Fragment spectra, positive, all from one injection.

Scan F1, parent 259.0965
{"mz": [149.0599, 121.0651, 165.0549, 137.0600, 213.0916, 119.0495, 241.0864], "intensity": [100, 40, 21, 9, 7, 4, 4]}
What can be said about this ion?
Ion formula C15H15O4+; adduct and structure open. Likely class: Stilbenes. Estimated probability 1.00. tR 13.5 min.
Peak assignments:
  m/z 121.0651 C8H9O+
  m/z 137.0600 C8H9O2+
  m/z 149.0599 C9H9O2+
  m/z 165.0549 C9H9O3+ (loss of C6H6O)
  m/z 213.0916 C14H13O2+ (loss of CH2O2)

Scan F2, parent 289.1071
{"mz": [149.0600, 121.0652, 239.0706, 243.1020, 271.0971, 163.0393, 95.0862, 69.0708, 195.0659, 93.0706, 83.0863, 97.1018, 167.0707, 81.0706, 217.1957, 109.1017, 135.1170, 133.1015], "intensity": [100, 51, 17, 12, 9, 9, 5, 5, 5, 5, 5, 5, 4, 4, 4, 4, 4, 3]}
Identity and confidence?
Likely formula C16H16O5 ([M+H]+, ion C16H17O5+). Estimated probability 0.94. tR 13.5 min.
Peak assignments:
  m/z 69.0708 C5H9+
  m/z 81.0706 C6H9+
  m/z 83.0863 C6H11+
  m/z 93.0706 C7H9+
  m/z 95.0862 C7H11+
  m/z 121.0652 C8H9O+
  m/z 149.0600 C9H9O2+
  m/z 163.0393 C9H7O3+
  m/z 167.0707 C9H11O3+
  m/z 195.0659 C10H11O4+ (loss of C6H6O)
  m/z 239.0706 C15H11O3+ (loss of CH6O2)
  m/z 243.1020 C15H15O3+ (loss of CH2O2)
  m/z 271.0971 C16H15O4+ (loss of H2O)

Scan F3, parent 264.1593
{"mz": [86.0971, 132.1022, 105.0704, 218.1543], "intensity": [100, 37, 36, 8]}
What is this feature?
Likely formula C15H21NO3 ([M+H]+, ion C15H22NO3+). Likely class: Carboxylic acids and derivatives. Estimated probability 0.99. tR 13.5 min.
Peak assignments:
  m/z 86.0971 C5H12N+
  m/z 105.0704 C8H9+
  m/z 132.1022 C6H14NO2+
  m/z 218.1543 C14H20NO+ (loss of CH2O2)

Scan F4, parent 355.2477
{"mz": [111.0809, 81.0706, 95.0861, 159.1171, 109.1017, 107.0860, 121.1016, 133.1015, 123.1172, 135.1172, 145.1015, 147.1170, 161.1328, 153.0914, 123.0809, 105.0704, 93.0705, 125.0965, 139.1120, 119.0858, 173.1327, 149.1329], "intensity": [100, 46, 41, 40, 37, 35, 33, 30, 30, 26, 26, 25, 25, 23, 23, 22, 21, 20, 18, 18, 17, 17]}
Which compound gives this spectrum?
Likely formula C20H34O5 ([M+H]+, ion C20H35O5+). Likely class: Prenol lipids. Estimated probability 0.81. tR 13.5 min.
Peak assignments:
  m/z 81.0706 C6H9+
  m/z 93.0705 C7H9+
  m/z 95.0861 C7H11+
  m/z 105.0704 C8H9+
  m/z 107.0860 C8H11+
  m/z 109.1017 C8H13+
  m/z 111.0809 C7H11O+
  m/z 119.0858 C9H11+
  m/z 121.1016 C9H13+
  m/z 123.0809 C8H11O+
  m/z 123.1172 C9H15+
  m/z 125.0965 C8H13O+
  m/z 133.1015 C10H13+
  m/z 135.1172 C10H15+
  m/z 139.1120 C9H15O+
  m/z 145.1015 C11H13+
  m/z 147.1170 C11H15+
  m/z 149.1329 C11H17+
  m/z 153.0914 C9H13O2+
  m/z 159.1171 C12H15+
  m/z 161.1328 C12H17+
  m/z 173.1327 C13H17+

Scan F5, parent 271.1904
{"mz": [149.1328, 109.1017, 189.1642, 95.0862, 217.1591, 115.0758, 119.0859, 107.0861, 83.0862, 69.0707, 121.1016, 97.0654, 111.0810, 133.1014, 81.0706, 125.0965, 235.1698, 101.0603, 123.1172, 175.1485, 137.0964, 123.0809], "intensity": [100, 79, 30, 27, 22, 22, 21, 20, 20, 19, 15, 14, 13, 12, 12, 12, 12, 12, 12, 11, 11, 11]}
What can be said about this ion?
Likely formula C15H26O4 ([M+H]+, ion C15H27O4+). Estimated probability 0.91. tR 13.6 min.
Peak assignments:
  m/z 69.0707 C5H9+
  m/z 81.0706 C6H9+
  m/z 83.0862 C6H11+
  m/z 95.0862 C7H11+
  m/z 97.0654 C6H9O+
  m/z 101.0603 C5H9O2+
  m/z 107.0861 C8H11+
  m/z 109.1017 C8H13+
  m/z 111.0810 C7H11O+
  m/z 115.0758 C6H11O2+
  m/z 119.0859 C9H11+
  m/z 121.1016 C9H13+
  m/z 123.0809 C8H11O+
  m/z 123.1172 C9H15+
  m/z 125.0965 C8H13O+
  m/z 133.1014 C10H13+
  m/z 137.0964 C9H13O+
  m/z 149.1328 C11H17+
  m/z 175.1485 C13H19+ (loss of C2H8O4)
  m/z 189.1642 C14H21+ (loss of CH6O4)
  m/z 217.1591 C15H21O+ (loss of 3 H2O)
  m/z 235.1698 C15H23O2+ (loss of 2 H2O)

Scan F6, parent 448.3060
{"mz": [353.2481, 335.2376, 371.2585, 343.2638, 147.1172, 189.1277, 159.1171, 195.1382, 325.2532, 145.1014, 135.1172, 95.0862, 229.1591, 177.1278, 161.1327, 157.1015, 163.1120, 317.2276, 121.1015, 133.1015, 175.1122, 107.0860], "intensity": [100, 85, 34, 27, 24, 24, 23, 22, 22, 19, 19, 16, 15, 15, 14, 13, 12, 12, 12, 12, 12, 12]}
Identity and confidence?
Ion formula C26H42NO5+; adduct and structure open. Likely class: Steroids and steroid derivatives. Estimated probability 0.98. tR 13.6 min.
Peak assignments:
  m/z 95.0862 C7H11+
  m/z 107.0860 C8H11+
  m/z 121.1015 C9H13+
  m/z 133.1015 C10H13+
  m/z 135.1172 C10H15+
  m/z 145.1014 C11H13+
  m/z 147.1172 C11H15+
  m/z 157.1015 C12H13+
  m/z 159.1171 C12H15+
  m/z 161.1327 C12H17+
  m/z 163.1120 C11H15O+
  m/z 175.1122 C12H15O+
  m/z 177.1278 C12H17O+
  m/z 189.1277 C13H17O+
  m/z 195.1382 C12H19O2+
  m/z 229.1591 C16H21O+
  m/z 317.2276 C24H29+
  m/z 325.2532 C23H33O+
  m/z 335.2376 C24H31O+
  m/z 343.2638 C23H35O2+
  m/z 353.2481 C24H33O2+ (loss of C2H9NO3)
  m/z 371.2585 C24H35O3+ (loss of C2H7NO2)

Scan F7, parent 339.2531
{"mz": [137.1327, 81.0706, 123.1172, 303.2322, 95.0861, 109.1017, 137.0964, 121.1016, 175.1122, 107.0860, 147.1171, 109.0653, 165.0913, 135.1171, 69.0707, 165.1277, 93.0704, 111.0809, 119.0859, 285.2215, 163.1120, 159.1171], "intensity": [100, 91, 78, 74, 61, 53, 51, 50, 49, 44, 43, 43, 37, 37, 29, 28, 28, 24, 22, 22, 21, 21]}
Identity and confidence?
Likely formula C20H34O4 ([M+H]+, ion C20H35O4+). Estimated probability 0.71. tR 13.6 min.
Peak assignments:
  m/z 69.0707 C5H9+
  m/z 81.0706 C6H9+
  m/z 93.0704 C7H9+
  m/z 95.0861 C7H11+
  m/z 107.0860 C8H11+
  m/z 109.0653 C7H9O+
  m/z 109.1017 C8H13+
  m/z 111.0809 C7H11O+
  m/z 119.0859 C9H11+
  m/z 121.1016 C9H13+
  m/z 123.1172 C9H15+
  m/z 135.1171 C10H15+
  m/z 137.0964 C9H13O+
  m/z 137.1327 C10H17+
  m/z 147.1171 C11H15+
  m/z 159.1171 C12H15+
  m/z 163.1120 C11H15O+
  m/z 165.0913 C10H13O2+
  m/z 165.1277 C11H17O+
  m/z 175.1122 C12H15O+
  m/z 285.2215 C20H29O+ (loss of 3 H2O)
  m/z 303.2322 C20H31O2+ (loss of 2 H2O)

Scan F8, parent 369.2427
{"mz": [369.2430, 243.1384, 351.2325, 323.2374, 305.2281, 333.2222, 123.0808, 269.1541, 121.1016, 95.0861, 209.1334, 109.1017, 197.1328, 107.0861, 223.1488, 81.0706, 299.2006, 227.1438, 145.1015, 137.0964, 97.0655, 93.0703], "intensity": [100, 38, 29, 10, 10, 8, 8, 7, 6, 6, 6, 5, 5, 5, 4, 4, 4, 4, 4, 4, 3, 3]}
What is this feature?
Ion formula C24H33O3+; adduct and structure open. Likely class: Steroids and steroid derivatives. May be an in-source fragment. Estimated probability 1.00. tR 13.6 min.
Peak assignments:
  m/z 81.0706 C6H9+
  m/z 93.0703 C7H9+
  m/z 95.0861 C7H11+
  m/z 97.0655 C6H9O+
  m/z 107.0861 C8H11+
  m/z 109.1017 C8H13+
  m/z 121.1016 C9H13+
  m/z 123.0808 C8H11O+
  m/z 137.0964 C9H13O+
  m/z 145.1015 C11H13+
  m/z 197.1328 C15H17+
  m/z 209.1334 C16H17+
  m/z 223.1488 C17H19+
  m/z 227.1438 C16H19O+
  m/z 243.1384 C16H19O2+
  m/z 269.1541 C18H21O2+
  m/z 299.2006 C20H27O2+ (loss of C4H6O)
  m/z 305.2281 C23H29+ (loss of CH2O2 + H2O)
  m/z 323.2374 C23H31O+ (loss of CH2O2)
  m/z 333.2222 C24H29O+ (loss of 2 H2O)
  m/z 351.2325 C24H31O2+ (loss of H2O)
  m/z 369.2430 precursor

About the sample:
Species: Mus musculus
Mass spectrometer: Q-Exactive
Study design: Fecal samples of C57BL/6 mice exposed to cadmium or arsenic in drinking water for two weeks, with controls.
Material: feces
Method: nanoLC Q-Exactive positive DDA
Medium: drinking water
Time: 2 weeks exposure
Strain: C57BL/6
Study: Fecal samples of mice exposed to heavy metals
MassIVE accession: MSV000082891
